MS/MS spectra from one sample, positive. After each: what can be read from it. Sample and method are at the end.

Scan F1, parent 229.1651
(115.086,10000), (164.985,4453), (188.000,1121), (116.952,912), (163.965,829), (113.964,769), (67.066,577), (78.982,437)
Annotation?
Composition C10H21N4O2+; not identified further. Eluted at 6.9 min.
Peak assignments: 115.086 C5H11N2O+ (loss of C5H10N2O)

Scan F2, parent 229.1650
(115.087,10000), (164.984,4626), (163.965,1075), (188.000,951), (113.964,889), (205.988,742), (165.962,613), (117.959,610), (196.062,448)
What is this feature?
Composition C10H21N4O2+; not identified further. Eluted at 6.8 min.
Peak assignments: 115.087 C5H11N2O+ (loss of C5H10N2O)

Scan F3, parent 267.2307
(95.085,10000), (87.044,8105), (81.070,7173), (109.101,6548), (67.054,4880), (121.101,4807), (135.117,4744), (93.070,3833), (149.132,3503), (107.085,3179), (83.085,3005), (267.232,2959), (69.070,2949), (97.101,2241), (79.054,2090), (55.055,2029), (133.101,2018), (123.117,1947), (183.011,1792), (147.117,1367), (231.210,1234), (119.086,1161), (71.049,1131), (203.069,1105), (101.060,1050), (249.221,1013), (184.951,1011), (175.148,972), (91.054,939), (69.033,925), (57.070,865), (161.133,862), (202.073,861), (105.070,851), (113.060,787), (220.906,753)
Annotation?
Composition C17H31O2+; not identified further. Eluted at 6.8 min.
Peak assignments: 55.055 C4H7+; 57.070 C4H9+; 67.054 C5H7+; 69.033 C4H5O+ (loss of C13H26O); 69.070 C5H9+ (loss of C12H22O2); 71.049 C4H7O+ (loss of C13H24O); 79.054 C6H7+ (loss of C11H24O2); 81.070 C6H9+ (loss of C11H22O2); 83.085 C6H11+ (loss of C11H20O2); 87.044 C4H7O2+ (loss of C13H24); 91.054 C7H7+ (loss of C10H24O2); 93.070 C7H9+ (loss of C10H22O2); 95.085 C7H11+ (loss of C10H20O2); 97.101 C7H13+ (loss of C10H18O2); 101.060 C5H9O2+ (loss of C12H22); 105.070 C8H9+ (loss of C9H22O2); 107.085 C8H11+ (loss of C9H20O2); 109.101 C8H13+ (loss of C9H18O2); 113.060 C6H9O2+ (loss of C11H22); 119.086 C9H11+ (loss of C8H20O2); 121.101 C9H13+ (loss of C8H18O2); 123.117 C9H15+ (loss of C8H16O2); 133.101 C10H13+ (loss of C7H18O2); 135.117 C10H15+ (loss of C7H16O2); 149.132 C11H17+ (loss of C6H14O2); 231.210 C17H27+ (loss of 2 H2O); 249.221 C17H29O+ (loss of H2O); 267.232 precursor

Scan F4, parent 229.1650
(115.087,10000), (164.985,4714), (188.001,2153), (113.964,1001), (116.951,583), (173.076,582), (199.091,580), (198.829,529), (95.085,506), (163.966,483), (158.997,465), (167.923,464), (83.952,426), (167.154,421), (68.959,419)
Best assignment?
Composition C10H21N4O2+; not identified further. Eluted at 6.8 min.
Peak assignments: 95.085 C7H11+ (loss of C3H10N4O2); 115.087 C5H11N2O+ (loss of C5H10N2O)

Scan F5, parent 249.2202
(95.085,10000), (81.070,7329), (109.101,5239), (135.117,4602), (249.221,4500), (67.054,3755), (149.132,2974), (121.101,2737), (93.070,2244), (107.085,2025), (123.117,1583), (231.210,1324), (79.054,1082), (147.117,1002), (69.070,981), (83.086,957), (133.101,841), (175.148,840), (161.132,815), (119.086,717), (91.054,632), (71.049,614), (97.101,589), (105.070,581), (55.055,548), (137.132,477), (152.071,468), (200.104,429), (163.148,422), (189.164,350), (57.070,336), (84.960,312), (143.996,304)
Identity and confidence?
Composition C17H29O+; not identified further. Eluted at 6.9 min.
Peak assignments: 55.055 C4H7+ (loss of C13H22O); 67.054 C5H7+ (loss of C12H22O); 69.070 C5H9+ (loss of C12H20O); 71.049 C4H7O+ (loss of C13H22); 79.054 C6H7+ (loss of C11H22O); 81.070 C6H9+ (loss of C11H20O); 83.086 C6H11+ (loss of C11H18O); 91.054 C7H7+ (loss of C10H22O); 93.070 C7H9+ (loss of C10H20O); 95.085 C7H11+ (loss of C10H18O); 97.101 C7H13+ (loss of C10H16O); 105.070 C8H9+ (loss of C9H20O); 107.085 C8H11+ (loss of C9H18O); 109.101 C8H13+ (loss of C9H16O); 119.086 C9H11+ (loss of C8H18O); 121.101 C9H13+ (loss of C8H16O); 123.117 C9H15+ (loss of C8H14O); 133.101 C10H13+ (loss of C7H16O); 135.117 C10H15+ (loss of C7H14O); 137.132 C10H17+ (loss of C7H12O); 147.117 C11H15+ (loss of C6H14O); 149.132 C11H17+ (loss of C6H12O); 161.132 C12H17+ (loss of C5H12O); 163.148 C12H19+ (loss of C5H10O); 175.148 C13H19+ (loss of C4H10O); 231.210 C17H27+ (loss of H2O); 249.221 precursor

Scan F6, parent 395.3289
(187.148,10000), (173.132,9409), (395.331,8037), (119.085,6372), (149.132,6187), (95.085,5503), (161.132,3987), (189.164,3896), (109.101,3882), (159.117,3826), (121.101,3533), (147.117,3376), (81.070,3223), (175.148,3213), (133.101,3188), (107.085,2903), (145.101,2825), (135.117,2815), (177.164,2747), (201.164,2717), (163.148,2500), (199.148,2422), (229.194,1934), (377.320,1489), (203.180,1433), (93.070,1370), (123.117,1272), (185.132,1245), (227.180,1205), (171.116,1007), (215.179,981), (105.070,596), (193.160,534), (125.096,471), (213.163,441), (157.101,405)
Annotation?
Composition C28H43O+; not identified further. Eluted at 6.6 min.
Peak assignments: 81.070 C6H9+; 93.070 C7H9+; 95.085 C7H11+; 105.070 C8H9+; 107.085 C8H11+; 109.101 C8H13+; 119.085 C9H11+; 121.101 C9H13+; 123.117 C9H15+; 125.096 C8H13O+; 133.101 C10H13+; 135.117 C10H15+; 145.101 C11H13+; 147.117 C11H15+; 149.132 C11H17+; 157.101 C12H13+; 159.117 C12H15+; 161.132 C12H17+; 163.148 C12H19+; 171.116 C13H15+; 173.132 C13H17+; 175.148 C13H19+; 177.164 C13H21+; 185.132 C14H17+; 187.148 C14H19+; 189.164 C14H21+; 199.148 C15H19+ (loss of C13H24O); 201.164 C15H21+ (loss of C13H22O); 203.180 C15H23+ (loss of C13H20O); 215.179 C16H23+ (loss of C12H20O); 227.180 C17H23+ (loss of C11H20O); 229.194 C17H25+ (loss of C11H18O); 377.320 C28H41+ (loss of H2O); 395.331 precursor

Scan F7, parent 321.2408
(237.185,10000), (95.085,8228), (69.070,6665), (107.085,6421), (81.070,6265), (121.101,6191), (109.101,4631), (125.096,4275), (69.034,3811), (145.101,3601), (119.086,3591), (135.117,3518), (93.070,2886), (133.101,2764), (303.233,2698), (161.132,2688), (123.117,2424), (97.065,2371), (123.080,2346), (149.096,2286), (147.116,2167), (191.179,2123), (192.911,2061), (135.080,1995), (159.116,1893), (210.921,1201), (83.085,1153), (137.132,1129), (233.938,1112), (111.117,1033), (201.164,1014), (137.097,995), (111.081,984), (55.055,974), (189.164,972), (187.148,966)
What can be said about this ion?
Likely formula C20H32O3 ([M+H]+, ion C20H33O3+). Eluted at 6.8 min.
Peak assignments: 55.055 C4H7+; 69.034 C4H5O+; 69.070 C5H9+; 81.070 C6H9+; 83.085 C6H11+; 93.070 C7H9+; 95.085 C7H11+; 97.065 C6H9O+; 107.085 C8H11+; 109.101 C8H13+; 111.081 C7H11O+; 111.117 C8H15+; 119.086 C9H11+; 121.101 C9H13+; 123.080 C8H11O+ (loss of C12H22O2); 123.117 C9H15+ (loss of C11H18O3); 125.096 C8H13O+ (loss of C12H20O2); 133.101 C10H13+ (loss of C10H20O3); 135.080 C9H11O+ (loss of C11H22O2); 135.117 C10H15+ (loss of C10H18O3); 137.097 C9H13O+ (loss of C11H20O2); 137.132 C10H17+ (loss of C10H16O3); 145.101 C11H13+ (loss of C9H20O3); 147.116 C11H15+ (loss of C9H18O3); 149.096 C10H13O+ (loss of C10H20O2); 159.116 C12H15+ (loss of C8H18O3); 161.132 C12H17+ (loss of C8H16O3); 187.148 C14H19+ (loss of C6H14O3); 189.164 C14H21+ (loss of C6H12O3); 191.179 C14H23+ (loss of C6H10O3); 201.164 C15H21+ (loss of C5H12O3); 237.185 C15H25O2+ (loss of C5H8O); 303.233 C20H31O2+ (loss of H2O)

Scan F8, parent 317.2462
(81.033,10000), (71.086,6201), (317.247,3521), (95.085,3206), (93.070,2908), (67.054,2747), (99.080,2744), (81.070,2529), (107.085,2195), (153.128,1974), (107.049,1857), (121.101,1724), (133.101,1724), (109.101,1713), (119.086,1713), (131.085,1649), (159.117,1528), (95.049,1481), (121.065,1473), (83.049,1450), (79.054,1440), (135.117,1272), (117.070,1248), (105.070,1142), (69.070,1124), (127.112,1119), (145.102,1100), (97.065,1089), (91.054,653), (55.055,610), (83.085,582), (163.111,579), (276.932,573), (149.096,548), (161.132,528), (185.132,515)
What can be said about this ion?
Composition C21H33O2+; not identified further. Eluted at 6.7 min.
Peak assignments: 55.055 C4H7+; 67.054 C5H7+; 69.070 C5H9+; 71.086 C5H11+; 79.054 C6H7+; 81.033 C5H5O+; 81.070 C6H9+; 83.049 C5H7O+; 83.085 C6H11+; 91.054 C7H7+; 93.070 C7H9+; 95.049 C6H7O+; 95.085 C7H11+; 97.065 C6H9O+; 99.080 C6H11O+; 105.070 C8H9+; 107.049 C7H7O+; 107.085 C8H11+; 109.101 C8H13+; 117.070 C9H9+; 119.086 C9H11+ (loss of C12H22O2); 121.065 C8H9O+ (loss of C13H24O); 121.101 C9H13+ (loss of C12H20O2); 127.112 C8H15O+ (loss of C13H18O); 131.085 C10H11+ (loss of C11H22O2); 133.101 C10H13+ (loss of C11H20O2); 135.117 C10H15+ (loss of C11H18O2); 145.102 C11H13+ (loss of C10H20O2); 149.096 C10H13O+ (loss of C11H20O); 153.128 C10H17O+ (loss of C11H16O); 159.117 C12H15+ (loss of C9H18O2); 161.132 C12H17+ (loss of C9H16O2); 163.111 C11H15O+ (loss of C10H18O); 185.132 C14H17+ (loss of C7H16O2); 317.247 precursor

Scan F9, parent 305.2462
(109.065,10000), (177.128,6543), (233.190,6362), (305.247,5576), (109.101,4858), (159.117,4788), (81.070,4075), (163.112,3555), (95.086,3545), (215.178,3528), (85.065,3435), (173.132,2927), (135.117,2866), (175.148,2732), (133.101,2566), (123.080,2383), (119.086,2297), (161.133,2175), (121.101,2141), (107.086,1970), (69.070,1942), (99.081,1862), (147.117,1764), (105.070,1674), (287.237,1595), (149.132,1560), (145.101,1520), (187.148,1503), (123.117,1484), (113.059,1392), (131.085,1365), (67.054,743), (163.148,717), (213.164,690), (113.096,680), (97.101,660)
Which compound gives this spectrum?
Composition C20H33O2+; not identified further. Eluted at 7.0 min.
Peak assignments: 67.054 C5H7+; 69.070 C5H9+; 81.070 C6H9+; 85.065 C5H9O+; 95.086 C7H11+; 97.101 C7H13+; 99.081 C6H11O+; 105.070 C8H9+; 107.086 C8H11+ (loss of C12H22O2); 109.065 C7H9O+ (loss of C13H24O); 109.101 C8H13+ (loss of C12H20O2); 113.059 C6H9O2+ (loss of C14H24); 113.096 C7H13O+ (loss of C13H20O); 119.086 C9H11+ (loss of C11H22O2); 121.101 C9H13+ (loss of C11H20O2); 123.080 C8H11O+ (loss of C12H22O); 123.117 C9H15+ (loss of C11H18O2); 131.085 C10H11+ (loss of C10H22O2); 133.101 C10H13+ (loss of C10H20O2); 135.117 C10H15+ (loss of C10H18O2); 145.101 C11H13+ (loss of C9H20O2); 147.117 C11H15+ (loss of C9H18O2); 149.132 C11H17+ (loss of C9H16O2); 159.117 C12H15+ (loss of C8H18O2); 161.133 C12H17+ (loss of C8H16O2); 163.112 C11H15O+ (loss of C9H18O); 163.148 C12H19+ (loss of C8H14O2); 173.132 C13H17+ (loss of C7H16O2); 175.148 C13H19+ (loss of C7H14O2); 177.128 C12H17O+ (loss of C8H16O); 187.148 C14H19+ (loss of C6H14O2); 215.178 C16H23+ (loss of C4H10O2); 233.190 C16H25O+ (loss of C4H8O); 287.237 C20H31O+ (loss of H2O); 305.247 precursor

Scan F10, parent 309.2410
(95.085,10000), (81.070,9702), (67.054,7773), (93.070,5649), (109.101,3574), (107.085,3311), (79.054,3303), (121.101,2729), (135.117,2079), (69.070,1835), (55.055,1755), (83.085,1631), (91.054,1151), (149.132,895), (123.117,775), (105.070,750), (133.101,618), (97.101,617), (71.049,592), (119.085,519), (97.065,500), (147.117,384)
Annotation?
Composition C19H33O3+; not identified further. Eluted at 7.0 min.
Peak assignments: 55.055 C4H7+; 67.054 C5H7+; 69.070 C5H9+; 71.049 C4H7O+; 79.054 C6H7+; 81.070 C6H9+; 83.085 C6H11+; 91.054 C7H7+; 93.070 C7H9+; 95.085 C7H11+; 97.065 C6H9O+; 97.101 C7H13+; 105.070 C8H9+; 107.085 C8H11+; 109.101 C8H13+; 119.085 C9H11+ (loss of C10H22O3); 121.101 C9H13+ (loss of C10H20O3); 123.117 C9H15+ (loss of C10H18O3); 133.101 C10H13+ (loss of C9H20O3); 135.117 C10H15+ (loss of C9H18O3); 149.132 C11H17+ (loss of C8H16O3)

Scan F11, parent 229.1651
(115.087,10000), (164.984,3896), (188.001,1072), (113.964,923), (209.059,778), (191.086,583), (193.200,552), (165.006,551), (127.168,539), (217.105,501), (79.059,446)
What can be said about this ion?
Composition C10H21N4O2+; not identified further. Eluted at 6.6 min.
Peak assignments: 115.087 C5H11N2O+ (loss of C5H10N2O)

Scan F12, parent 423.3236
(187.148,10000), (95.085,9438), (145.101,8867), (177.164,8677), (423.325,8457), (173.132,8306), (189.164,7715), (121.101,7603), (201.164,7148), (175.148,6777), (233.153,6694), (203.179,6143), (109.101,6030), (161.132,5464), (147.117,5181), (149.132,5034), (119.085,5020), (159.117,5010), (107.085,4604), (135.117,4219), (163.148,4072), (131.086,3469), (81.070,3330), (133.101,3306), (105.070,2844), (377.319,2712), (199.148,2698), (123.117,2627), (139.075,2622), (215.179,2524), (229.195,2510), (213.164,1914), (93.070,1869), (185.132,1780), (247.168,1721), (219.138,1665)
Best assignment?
Level 3: related to the [M+H-H2O]+ ion of 3-Hydroxy-11-ursen-28,13-olide, CC1CCC23CCC4(C)C5(C)CCC6C(C)(C)C(O)CCC6(C)C5C=CC4(OC2=O)C3C1C, with -CH2 (-14.0157 Da). 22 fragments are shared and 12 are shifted. That gives C29H43O2+. The formula is firmer than the structure. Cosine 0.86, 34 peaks. Eluted at 6.6 min.
Peak assignments: 81.070 C6H9+; 93.070 C7H9+; 95.085 C7H11+; 105.070 C8H9+; 107.085 C8H11+; 109.101 C8H13+; 119.085 C9H11+; 121.101 C9H13+; 123.117 C9H15+; 131.086 C10H11+; 133.101 C10H13+; 135.117 C10H15+; 139.075 C8H11O2+; 145.101 C11H13+; 147.117 C11H15+; 149.132 C11H17+; 159.117 C12H15+; 161.132 C12H17+; 163.148 C12H19+; 173.132 C13H17+; 175.148 C13H19+; 177.164 C13H21+; 185.132 C14H17+; 187.148 C14H19+; 189.164 C14H21+; 199.148 C15H19+; 201.164 C15H21+; 203.179 C15H23+; 213.164 C16H21+; 215.179 C16H23+; 229.195 C17H25+ (loss of C12H18O2); 233.153 C15H21O2+ (loss of C14H22); 247.168 C16H23O2+ (loss of C13H20); 377.319 C28H41+ (loss of CH2O2); 423.325 precursor

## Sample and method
Source: Gorilla gorilla
Instrument: Q Exactive
Study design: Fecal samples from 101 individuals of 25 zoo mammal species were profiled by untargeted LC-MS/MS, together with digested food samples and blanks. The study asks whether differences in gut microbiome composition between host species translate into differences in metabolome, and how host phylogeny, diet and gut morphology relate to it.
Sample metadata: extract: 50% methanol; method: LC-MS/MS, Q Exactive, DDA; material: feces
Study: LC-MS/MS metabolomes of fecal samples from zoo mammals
